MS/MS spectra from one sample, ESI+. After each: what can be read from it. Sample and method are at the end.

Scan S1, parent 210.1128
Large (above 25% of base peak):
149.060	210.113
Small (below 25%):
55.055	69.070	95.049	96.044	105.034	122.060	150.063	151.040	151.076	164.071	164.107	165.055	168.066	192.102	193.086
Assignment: Best ion formula, uncertain: C11H16NO3+. (p = 0.87). RT = 105 s.
Peaks:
210.113 C11H16NO3+ (precursor)
193.086 C11H13O3+ loss of NH3
192.102 C11H14NO2+ loss of H2O
168.066 C8H10NO3+ loss of C3H6
165.055 C9H9O3+ loss of C2H7N
164.107 C10H14NO+ loss of CH2O2
164.071 C9H10NO2+ loss of C2H6O
151.076 C9H11O2+ loss of C2H5NO
151.040 C8H7O3+ loss of C3H9N
149.060 C9H9O2+ loss of C2H7NO
122.060 C7H8NO+ loss of C4H8O2
105.034 C7H5O+
96.044 C5H6NO+
95.049 C6H7O+
69.070 C5H9+
55.055 C4H7+

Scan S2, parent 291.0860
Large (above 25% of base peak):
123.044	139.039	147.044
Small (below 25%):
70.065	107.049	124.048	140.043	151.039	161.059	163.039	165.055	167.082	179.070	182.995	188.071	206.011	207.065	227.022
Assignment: Formula C15H14O6, ion [M+H]+. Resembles epicatechin (c1(O)cc(O)c2c(c1)OC(c1ccc(O)c(O)c1)C(O)C2) but not peak for peak; possibly an isomer. The spectrum does not separate it from 3`,4,4`,5,7-Pentahydroxyflavan (Oc1cc(O)c2c(c1)OC(c1ccc(O)c(O)c1)CC2O). Compound class: Phenylpropanoids and polyketides > Flavonoids. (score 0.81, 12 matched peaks). RT = 108 s.
Peaks:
207.065 C11H11O4+ loss of C4H4O2
179.070 C10H11O3+
165.055 C9H9O3+
163.039 C9H7O3+
161.059 C10H9O2+
151.039 C8H7O3+
147.044 C9H7O2+
139.039 C7H7O3+
123.044 C7H7O2+

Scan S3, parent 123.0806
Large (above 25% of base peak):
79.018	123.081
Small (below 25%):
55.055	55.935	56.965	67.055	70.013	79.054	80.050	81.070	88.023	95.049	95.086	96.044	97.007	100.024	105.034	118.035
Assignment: Composition C8H11O+; not identified further. May be an in-source fragment. (p = 0.99). RT = 113 s.
Peaks:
123.081 C8H11O+ (precursor)
95.086 C7H11+ loss of CO
95.049 C6H7O+ loss of C2H4
81.070 C6H9+ loss of C2H2O
79.054 C6H7+ loss of C2H4O
79.018 C5H3O+ loss of C3H8
67.055 C5H7+ loss of C3H4O
55.055 C4H7+ loss of C4H4O

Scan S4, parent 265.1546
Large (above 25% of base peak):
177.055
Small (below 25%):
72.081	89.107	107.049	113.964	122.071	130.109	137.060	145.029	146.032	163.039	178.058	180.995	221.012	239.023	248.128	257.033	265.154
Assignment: [M+H]+ of C14H20N2O3. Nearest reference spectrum Feruloylputrescine, COc1cc(C=CC(=O)NCCCCN)ccc1O; the fit is partial, so an isomer is as likely. Belongs to Phenylpropanoids and polyketides > Cinnamic acids and derivatives. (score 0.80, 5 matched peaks). RT = 115 s.
Peaks:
265.154 C14H21N2O3+ (precursor)
248.128 C14H18NO3+ loss of NH3
177.055 C10H9O3+ loss of C4H12N2
145.029 C9H5O2+
89.107 C4H13N2+
72.081 C4H10N+

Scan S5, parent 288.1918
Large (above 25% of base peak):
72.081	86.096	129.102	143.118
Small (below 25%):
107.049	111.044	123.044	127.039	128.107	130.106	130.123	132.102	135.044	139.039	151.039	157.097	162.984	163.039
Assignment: Ion C13H26N3O4+, likely [M+H]+ of C13H25N3O4; structure open. Likely class: Carboxylic acids and derivatives. (p = 0.94). RT = 118 s.
Structure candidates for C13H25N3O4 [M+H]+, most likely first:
Gly-Val-Leu, CC(C)CC(NC(=O)C(NC(=O)CN)C(C)C)C(=O)O 0.32
Gly-Val-Ile, CCC(C)C(NC(=O)C(NC(=O)CN)C(C)C)C(=O)O 0.07
something else 0.61
Peaks:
157.097 C7H13N2O2+
151.039 C8H7O3+
143.118 C7H15N2O+
139.039 C7H7O3+
135.044 C8H7O2+
132.102 C6H14NO2+
130.123 C7H16NO+
129.102 C6H13N2O+
128.107 C7H14NO+
123.044 C7H7O2+
111.044 C6H7O2+
107.049 C7H7O+
86.096 C5H12N+
72.081 C4H10N+

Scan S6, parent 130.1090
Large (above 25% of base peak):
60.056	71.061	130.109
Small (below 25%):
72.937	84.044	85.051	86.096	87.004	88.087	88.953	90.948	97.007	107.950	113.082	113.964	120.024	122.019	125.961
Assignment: Ion C4H12N5+, likely [M+H]+ of C4H11N5; structure open. Likely class: Organonitrogen compounds. (p = 0.99). RT = 124 s.
Peaks:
130.109 C4H12N5+ (precursor)
113.082 C4H9N4+ loss of NH3
88.087 C3H10N3+ loss of CH2N2
71.061 C3H7N2+ loss of CH5N3

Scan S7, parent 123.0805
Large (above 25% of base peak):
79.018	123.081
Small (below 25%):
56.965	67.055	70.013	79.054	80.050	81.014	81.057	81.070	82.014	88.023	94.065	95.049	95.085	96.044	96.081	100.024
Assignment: Ion C8H11O+, likely [M+H]+ of C8H10O; structure open. (p = 0.93). RT = 128 s.
Peaks:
123.081 C8H11O+ (precursor)
95.085 C7H11+ loss of CO
95.049 C6H7O+ loss of C2H4
81.070 C6H9+ loss of C2H2O
79.054 C6H7+ loss of C2H4O
79.018 C5H3O+ loss of C3H8
67.055 C5H7+ loss of C3H4O

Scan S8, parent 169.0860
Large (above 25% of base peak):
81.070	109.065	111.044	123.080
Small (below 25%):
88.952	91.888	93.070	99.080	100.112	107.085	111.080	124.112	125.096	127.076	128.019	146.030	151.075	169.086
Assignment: Composition C9H13O3+; not identified further. (p = 1.00). RT = 129 s.
Peaks:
169.086 C9H13O3+ (precursor)
151.075 C9H11O2+ loss of H2O
127.076 C7H11O2+ loss of C2H2O
125.096 C8H13O+ loss of CO2
123.080 C8H11O+ loss of CH2O2
111.080 C7H11O+ loss of C2H2O2
111.044 C6H7O2+ loss of C3H6O
109.065 C7H9O+ loss of C2H4O2
107.085 C8H11+ loss of CH2O3
99.080 C6H11O+ loss of C3H2O2
93.070 C7H9+ loss of C2H4O3
81.070 C6H9+ loss of C3H4O3

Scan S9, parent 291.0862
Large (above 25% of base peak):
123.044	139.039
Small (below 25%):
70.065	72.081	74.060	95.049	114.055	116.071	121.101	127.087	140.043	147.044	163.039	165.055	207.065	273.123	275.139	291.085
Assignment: Tentative: epicatechin (C15H14O6, [M+H]+), c12cc(O)cc(O)c1CC(O)C(c1ccc(O)c(O)c1)O2, or a close isomer. Alternative with the same formula: 3`,4,4`,5,7-Pentahydroxyflavan (Oc1cc(O)c2c(c1)OC(c1ccc(O)c(O)c1)CC2O). Belongs to Phenylpropanoids and polyketides / Flavonoids. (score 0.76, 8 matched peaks). RT = 130 s.
Peaks:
291.085 C15H15O6+ (precursor)
207.065 C11H11O4+ loss of C4H4O2
165.055 C9H9O3+
163.039 C9H7O3+
147.044 C9H7O2+
139.039 C7H7O3+
123.044 C7H7O2+
95.049 C6H7O+

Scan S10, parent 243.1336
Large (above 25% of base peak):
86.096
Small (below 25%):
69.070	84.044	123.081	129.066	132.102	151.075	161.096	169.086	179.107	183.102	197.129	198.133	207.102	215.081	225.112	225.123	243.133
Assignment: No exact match. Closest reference: Pyroglutamylvaline, CC(C)C(NC(=O)C1CCC(=O)N1)C(=O)O ([M+H]+ 229.1183), shifted by +14.0157 (+CH2). So [M+H]+ of C11H18N2O4. Treat the relationship as a lead only. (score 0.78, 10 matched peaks). RT = 131 s.
Peaks:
243.133 C11H19N2O4+ (precursor)
225.123 C11H17N2O3+ loss of H2O
197.129 C10H17N2O2+ loss of CH2O2
132.102 C6H14NO2+
129.066 C5H9N2O2+
86.096 C5H12N+
84.044 C4H6NO+
69.070 C5H9+

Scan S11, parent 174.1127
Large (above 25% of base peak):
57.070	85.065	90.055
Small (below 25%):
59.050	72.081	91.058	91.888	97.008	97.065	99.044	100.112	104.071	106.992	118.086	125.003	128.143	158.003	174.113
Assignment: Ion C8H16NO3+, likely [M+H]+ of C8H15NO3; structure open. Likely class: Carboxylic acids and derivatives. (p = 0.95). RT = 133 s.
Structure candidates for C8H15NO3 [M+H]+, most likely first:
isovalerylalanine, CC(C)CC(=O)NC(C)C(=O)O 0.12
2-(pentanoylamino)propanoic acid, CCCCC(=O)NC(C)C(=O)O (in silico) 0.03
something else 0.85
Peaks:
174.113 C8H16NO3+ (precursor)
118.086 C5H12NO2+ loss of C3H4O
104.071 C4H10NO2+ loss of C4H6O
100.112 C6H14N+ loss of C2H2O3
99.044 C5H7O2+ loss of C3H9NO
97.065 C6H9O+ loss of C2H7NO2
90.055 C3H8NO2+ loss of C5H8O
85.065 C5H9O+ loss of C3H7NO2
72.081 C4H10N+
59.050 C3H7O+
57.070 C4H9+

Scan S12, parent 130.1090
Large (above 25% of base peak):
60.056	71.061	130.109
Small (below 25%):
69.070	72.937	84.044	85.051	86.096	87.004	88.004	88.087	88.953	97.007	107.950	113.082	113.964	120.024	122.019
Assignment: Ion C4H12N5+, likely [M+H]+ of C4H11N5; structure open. Likely class: Organonitrogen compounds. (p = 0.99). RT = 135 s.
Peaks:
130.109 C4H12N5+ (precursor)
113.082 C4H9N4+ loss of NH3
88.087 C3H10N3+ loss of CH2N2
71.061 C3H7N2+ loss of CH5N3

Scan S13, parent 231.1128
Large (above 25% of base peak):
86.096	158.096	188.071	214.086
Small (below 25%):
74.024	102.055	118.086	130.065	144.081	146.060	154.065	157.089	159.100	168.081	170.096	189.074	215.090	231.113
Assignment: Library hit: Tetrahydroharman-3-carboxylic acid; C13H14N2O2; [M+H]+; CC1NC(C(=O)O)Cc2c1[nH]c1ccccc21. (Alkaloids and derivatives / Harmala alkaloids). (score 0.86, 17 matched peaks). RT = 137 s.
Peaks:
231.113 C13H15N2O2+ (precursor)
214.086 C13H12NO2+ loss of NH3
188.071 C11H10NO2+ loss of C2H5N
170.096 C12H12N+ loss of CH3NO2
168.081 C12H10N+ loss of CH5NO2
158.096 C11H12N+ loss of C2H3NO2
154.065 C11H8N+ loss of C2H7NO2
146.060 C9H8NO+ loss of C4H7NO
144.081 C10H10N+ loss of C3H5NO2
130.065 C9H8N+ indolylmethyl (quinolinium)
102.055 C4H8NO2+
74.024 C2H4NO2+

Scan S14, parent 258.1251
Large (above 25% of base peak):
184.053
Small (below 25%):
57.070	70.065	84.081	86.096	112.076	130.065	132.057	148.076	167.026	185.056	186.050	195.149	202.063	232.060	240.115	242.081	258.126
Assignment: Ion C13H21ClNO2+, likely [M+H]+ of C13H20ClNO2; structure open. (p = 0.96). RT = 137 s.
Structure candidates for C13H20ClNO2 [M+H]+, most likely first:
CC(NC(C)(C)C)C(O)c1ccc(O)c(Cl)c1 0.45
something else 0.55
Peaks:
258.126 C13H21ClNO2+ (precursor)
202.063 C9H13ClNO2+ loss of C4H8
184.053 C9H11ClNO+ loss of C4H10O
130.065 C9H8N+

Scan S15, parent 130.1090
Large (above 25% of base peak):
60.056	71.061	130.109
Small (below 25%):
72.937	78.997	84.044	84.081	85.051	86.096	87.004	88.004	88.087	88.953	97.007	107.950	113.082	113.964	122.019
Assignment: Composition C4H12N5+; not identified further. Likely class: Organonitrogen compounds. (p = 1.00). RT = 148 s.
Peaks:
130.109 C4H12N5+ (precursor)
113.082 C4H9N4+ loss of NH3
88.087 C3H10N3+ loss of CH2N2
71.061 C3H7N2+ loss of CH5N3

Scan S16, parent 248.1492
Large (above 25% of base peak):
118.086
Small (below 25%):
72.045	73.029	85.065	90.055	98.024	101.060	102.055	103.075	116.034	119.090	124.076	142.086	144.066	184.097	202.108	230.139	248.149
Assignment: Composition C11H22NO5+; not identified further. Likely class: Carboxylic acids and derivatives. (p = 1.00). RT = 149 s.
Peaks:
248.149 C11H22NO5+ (precursor)
230.139 C11H20NO4+ loss of H2O
202.108 C9H16NO4+ loss of C2H6O
184.097 C9H14NO3+ loss of C2H8O2
118.086 C5H12NO2+
116.034 C4H6NO3+
72.045 C3H6NO+

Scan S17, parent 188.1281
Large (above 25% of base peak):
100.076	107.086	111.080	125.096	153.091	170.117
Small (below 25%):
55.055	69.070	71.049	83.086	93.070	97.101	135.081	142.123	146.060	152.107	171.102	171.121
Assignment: Composition C9H18NO3+; not identified further. (p = 1.00). RT = 154 s.
Peaks:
171.102 C9H15O3+ loss of NH3
170.117 C9H16NO2+ loss of H2O
153.091 C9H13O2+ loss of H2O + NH3
152.107 C9H14NO+ loss of 2 H2O
142.123 C8H16NO+ loss of CH2O2
135.081 C9H11O+ loss of 2 H2O + NH3
125.096 C8H13O+ loss of CH5NO2
111.080 C7H11O+ loss of C2H7NO2
107.086 C8H11+ loss of CH7NO3
100.076 C5H10NO+ loss of C4H8O2
97.101 C7H13+ loss of C2H5NO3
93.070 C7H9+ loss of C2H9NO3
83.086 C6H11+
71.049 C4H7O+
69.070 C5H9+
55.055 C4H7+

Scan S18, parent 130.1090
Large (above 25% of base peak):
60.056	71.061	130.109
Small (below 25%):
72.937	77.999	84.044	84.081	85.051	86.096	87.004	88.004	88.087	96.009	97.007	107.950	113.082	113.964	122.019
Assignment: Composition C4H12N5+; not identified further. Likely class: Organonitrogen compounds. (p = 1.00). RT = 161 s.
Peaks:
130.109 C4H12N5+ (precursor)
113.082 C4H9N4+ loss of NH3
88.087 C3H10N3+ loss of CH2N2
71.061 C3H7N2+ loss of CH5N3

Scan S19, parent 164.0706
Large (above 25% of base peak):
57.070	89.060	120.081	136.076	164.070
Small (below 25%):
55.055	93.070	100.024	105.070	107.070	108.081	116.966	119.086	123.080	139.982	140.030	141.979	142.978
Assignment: Composition C9H10NO2+; not identified further. (p = 1.00). RT = 165 s.
Structure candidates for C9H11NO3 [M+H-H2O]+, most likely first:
Tyrosine, NC(Cc1ccc(O)cc1)C(=O)O 0.15
something else 0.85
Peaks:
164.070 C9H10NO2+ (precursor)
136.076 C8H10NO+ loss of CO
120.081 C8H10N+ loss of CO2
108.081 C7H10N+ loss of C2O2
105.070 C8H9+ loss of CHNO2
93.070 C7H9+ loss of C2HNO2
55.055 C4H7+

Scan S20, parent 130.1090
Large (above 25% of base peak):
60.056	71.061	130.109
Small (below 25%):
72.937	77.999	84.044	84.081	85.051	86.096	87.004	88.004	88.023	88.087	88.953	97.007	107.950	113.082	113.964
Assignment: Ion C4H12N5+, likely [M+H]+ of C4H11N5; structure open. Likely class: Organonitrogen compounds. (p = 1.00). RT = 172 s.
Peaks:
130.109 C4H12N5+ (precursor)
113.082 C4H9N4+ loss of NH3
88.087 C3H10N3+ loss of CH2N2
71.061 C3H7N2+ loss of CH5N3

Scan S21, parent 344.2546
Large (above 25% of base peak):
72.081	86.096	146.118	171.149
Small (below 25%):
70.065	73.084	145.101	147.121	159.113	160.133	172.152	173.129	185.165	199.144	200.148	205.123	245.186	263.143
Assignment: Ion C17H34N3O4+, likely [M+H]+ of C17H33N3O4; structure open. Likely class: Polypeptides. (p = 0.97). RT = 177 s.
Structure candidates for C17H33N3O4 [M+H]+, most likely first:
CCC(C)C(NC(=O)C(NC(=O)C(N)C(C)C)C(C)C)C(=O)OC (in silico) 0.10
something else 0.90
Peaks:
245.186 C12H25N2O3+ loss of C5H9NO
199.144 C10H19N2O2+
173.129 C8H17N2O2+
171.149 C9H19N2O+
160.133 C8H18NO2+
159.113 C7H15N2O2+
146.118 C7H16NO2+
86.096 C5H12N+
72.081 C4H10N+
70.065 C4H8N+

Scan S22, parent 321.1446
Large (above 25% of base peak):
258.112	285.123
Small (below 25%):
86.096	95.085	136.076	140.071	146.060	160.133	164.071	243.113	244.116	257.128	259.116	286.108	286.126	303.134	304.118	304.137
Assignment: Ion C16H21N2O5+, likely [M+H]+ of C16H20N2O5; structure open. (p = 0.89). RT = 178 s.
Peaks:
304.118 C16H18NO5+ loss of NH3
303.134 C16H19N2O4+ loss of H2O
285.123 C16H17N2O3+ loss of 2 H2O
258.112 C15H16NO3+ loss of CH5NO2
257.128 C15H17N2O2+ loss of CH2O2 + H2O
243.113 C14H15N2O2+ loss of C2H6O3
136.076 C8H10NO+
86.096 C5H12N+

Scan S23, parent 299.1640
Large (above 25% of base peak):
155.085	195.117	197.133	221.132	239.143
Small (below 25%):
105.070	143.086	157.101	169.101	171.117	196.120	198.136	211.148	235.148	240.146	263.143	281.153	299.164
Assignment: Composition C19H23O3+; not identified further. (p = 1.00). RT = 181 s.
Peaks:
299.164 C19H23O3+ (precursor)
281.153 C19H21O2+ loss of H2O
263.143 C19H19O+ loss of 2 H2O
239.143 C17H19O+ loss of C2H4O2
235.148 C18H19+ loss of CH2O2 + H2O
221.132 C17H17+ loss of C2H6O3
211.148 C16H19+ loss of C3H4O3
197.133 C15H17+
195.117 C15H15+
171.117 C13H15+
169.101 C13H13+
157.101 C12H13+
155.085 C12H11+
143.086 C11H11+
105.070 C8H9+

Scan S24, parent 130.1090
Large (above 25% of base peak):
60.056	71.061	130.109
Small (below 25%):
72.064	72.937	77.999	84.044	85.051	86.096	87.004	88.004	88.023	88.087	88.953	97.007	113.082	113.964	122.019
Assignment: Ion C4H12N5+, likely [M+H]+ of C4H11N5; structure open. Likely class: Organonitrogen compounds. (p = 1.00). RT = 184 s.
Peaks:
130.109 C4H12N5+ (precursor)
113.082 C4H9N4+ loss of NH3
88.087 C3H10N3+ loss of CH2N2
71.061 C3H7N2+ loss of CH5N3

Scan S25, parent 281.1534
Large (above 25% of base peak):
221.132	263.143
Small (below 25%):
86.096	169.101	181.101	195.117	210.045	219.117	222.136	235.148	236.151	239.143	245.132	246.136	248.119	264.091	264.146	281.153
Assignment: Composition C19H21O2+; not identified further. (p = 1.00). RT = 192 s.
Peaks:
281.153 C19H21O2+ (precursor)
263.143 C19H19O+ loss of H2O
245.132 C19H17+ loss of 2 H2O
239.143 C17H19O+ loss of C2H2O
235.148 C18H19+ loss of CH2O2
221.132 C17H17+ loss of C2H4O2
219.117 C17H15+ loss of C2H6O2
195.117 C15H15+ loss of C4H6O2
181.101 C14H13+
169.101 C13H13+

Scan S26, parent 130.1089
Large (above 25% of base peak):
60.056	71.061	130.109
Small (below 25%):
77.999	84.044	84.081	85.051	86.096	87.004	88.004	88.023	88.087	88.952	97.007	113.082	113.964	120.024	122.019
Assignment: Ion C4H12N5+, likely [M+H]+ of C4H11N5; structure open. Likely class: Organonitrogen compounds. (p = 1.00). RT = 194 s.
Peaks:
130.109 C4H12N5+ (precursor)
113.082 C4H9N4+ loss of NH3
88.087 C3H10N3+ loss of CH2N2
71.061 C3H7N2+ loss of CH5N3

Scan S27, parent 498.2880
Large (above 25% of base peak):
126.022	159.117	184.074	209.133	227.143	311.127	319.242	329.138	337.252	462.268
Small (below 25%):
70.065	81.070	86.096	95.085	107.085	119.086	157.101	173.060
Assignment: The ion is best explained as C26H44NO6S+. RT = 197 s.
Peaks:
462.268 C26H40NO4S+ loss of 2 H2O
337.252 C24H33O+
319.242 C24H31+
227.143 C16H19O+
209.133 C16H17+
184.074 C9H12O4+•
173.060 C11H9O2+
159.117 C12H15+
157.101 C12H13+
126.022 C2H8NO3S+
119.086 C9H11+
107.085 C8H11+
95.085 C7H11+
86.096 C5H12N+
81.070 C6H9+
70.065 C4H8N+

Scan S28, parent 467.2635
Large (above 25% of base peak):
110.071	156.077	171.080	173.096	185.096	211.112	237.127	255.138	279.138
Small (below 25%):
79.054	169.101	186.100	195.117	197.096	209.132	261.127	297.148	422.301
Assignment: Ion C25H39O8+, likely [M+H]+ of C25H38O8; structure open. (p = 0.93). RT = 200 s.
Peaks:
255.138 C17H19O2+
237.127 C17H17O+
211.112 C15H15O+
209.132 C16H17+
197.096 C14H13O+
195.117 C15H15+
185.096 C13H13O+
173.096 C12H13O+
171.080 C12H11O+
169.101 C13H13+
79.054 C6H7+

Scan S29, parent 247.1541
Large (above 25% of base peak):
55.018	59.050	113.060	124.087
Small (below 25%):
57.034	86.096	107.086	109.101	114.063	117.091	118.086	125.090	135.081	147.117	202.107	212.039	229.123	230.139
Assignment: Ion C12H23O5+, likely [M+H]+ of C12H22O5; structure open. (p = 0.95). RT = 204 s.
Peaks:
113.060 C6H9O2+
59.050 C3H7O+
55.018 C3H3O+

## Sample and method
Sample origin: Homo sapiens
Acquired on: Q Exactive
Method: positive mode, Q Exactive
Clinical group: schizophrenia
Material: stool
Dataset: Schizophrenia and aging study
Tags: Metabolomics, Stool, LC/MS
